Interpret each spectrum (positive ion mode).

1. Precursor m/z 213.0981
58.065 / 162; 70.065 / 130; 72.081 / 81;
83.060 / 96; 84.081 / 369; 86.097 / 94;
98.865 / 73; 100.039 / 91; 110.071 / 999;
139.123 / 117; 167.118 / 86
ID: C8H13N4O3+; most likely C8H12N4O3 as [M+H]+. No structure assigned. Likely class: Carboxylic acids and derivatives. Retention 13.3 min. CE 50.
Ranked candidates for C8H12N4O3 [M+H]+: Histidylglycine, NC(Cc1c[nH]cn1)C(=O)NCC(=O)O, p=36%; something else, p=64%
Peaks: m/z 110.071 C5H8N3+; m/z 100.039 C4H6NO2+; m/z 86.097 C5H12N+; m/z 84.081 C5H10N+; m/z 83.060 C4H7N2+; m/z 72.081 C4H10N+; m/z 70.065 C4H8N+; m/z 58.065 C3H8N+

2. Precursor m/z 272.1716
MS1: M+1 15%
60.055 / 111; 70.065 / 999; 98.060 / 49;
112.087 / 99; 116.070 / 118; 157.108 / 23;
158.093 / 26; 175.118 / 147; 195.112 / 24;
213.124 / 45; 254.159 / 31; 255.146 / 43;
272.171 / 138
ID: C11H22N5O3+; most likely C11H21N5O3 as [M+H]+. No structure assigned. Likely class: Carboxylic acids and derivatives. Retention 13.3 min. CE 50.
Ranked candidates for C11H21N5O3 [M+H]+: NC(N)=NCCCC(N)C(=O)N1CCCC1C(=O)O, p=40%; Prolylarginine, N=C(N)NCCCC(NC(=O)C1CCCN1)C(=O)O, p=7%; something else, p=53%
Peaks: m/z 272.171 precursor; m/z 255.146 C11H19N4O3+ (NH3 lost); m/z 213.124 C10H17N2O3+ (CH5N3 lost); m/z 175.118 C6H15N4O2+ (C5H7NO lost); m/z 116.070 C5H10NO2+; m/z 112.087 C5H10N3+; m/z 98.060 C5H8NO+; m/z 70.065 C4H8N+

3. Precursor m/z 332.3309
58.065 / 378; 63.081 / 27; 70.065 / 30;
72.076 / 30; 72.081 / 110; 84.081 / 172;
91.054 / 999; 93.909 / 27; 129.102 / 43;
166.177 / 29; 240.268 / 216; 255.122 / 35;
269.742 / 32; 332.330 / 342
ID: The ion is C23H42N+. Retention 13.3 min. CE 50.
Peaks: m/z 332.330 precursor; m/z 240.268 C16H34N+ (C7H8 lost); m/z 91.054 C7H7+; m/z 84.081 C5H10N+; m/z 72.081 C4H10N+; m/z 58.065 C3H8N+

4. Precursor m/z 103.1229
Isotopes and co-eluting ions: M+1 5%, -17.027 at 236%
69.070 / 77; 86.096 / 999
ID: Best structure, with high confidence: Cadaverine, NCCCCCN (C5H14N2, [M+H]+). Likely class: Organonitrogen compounds. Retention 13.3 min. CE 50.
Ranked candidates for C5H14N2 [M+H]+: Cadaverine, NCCCCCN, p=91%; something else, p=9%
Peaks: m/z 86.096 C5H12N+ (NH3 lost)

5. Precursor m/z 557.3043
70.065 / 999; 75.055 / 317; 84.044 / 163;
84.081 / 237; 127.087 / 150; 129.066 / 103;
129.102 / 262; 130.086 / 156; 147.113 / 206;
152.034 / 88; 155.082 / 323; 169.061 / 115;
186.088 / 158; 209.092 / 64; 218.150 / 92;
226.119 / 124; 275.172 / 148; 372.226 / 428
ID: C23H41N8O8+; most likely C23H40N8O8 as [M+H]+. No structure assigned. Likely class: Carboxylic acids and derivatives. Retention 13.3 min. CE 50.
Ranked candidates for C23H40N8O8 [M+H]+: CC(NC(=O)CNC(=O)C1CCCN1C(=O)C(CCC(N)=O)NC(=O)CN)C(=O)NC(CCCCN)C(=O)O (in silico), p=16%; something else, p=84%
Peaks: m/z 226.119 C10H16N3O3+; m/z 218.150 C9H20N3O3+; m/z 209.092 C10H13N2O3+; m/z 186.088 C7H12N3O3+; m/z 169.061 C7H9N2O3+; m/z 155.082 C7H11N2O2+; m/z 152.034 C7H6NO3+; m/z 147.113 C6H15N2O2+; m/z 130.086 C6H12NO2+; m/z 129.102 C6H13N2O+; m/z 129.066 C5H9N2O2+; m/z 127.087 C6H11N2O+; m/z 84.081 C5H10N+; m/z 84.044 C4H6NO+; m/z 75.055 C2H7N2O+; m/z 70.065 C4H8N+

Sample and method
Sample origin: Escherichia coli
Instrument: Thermo Orbitrap Exploris 240
Strain: clinical isolate
Time: 2 h
Dose: 4x MIC
Material: culture supernatant
Dataset: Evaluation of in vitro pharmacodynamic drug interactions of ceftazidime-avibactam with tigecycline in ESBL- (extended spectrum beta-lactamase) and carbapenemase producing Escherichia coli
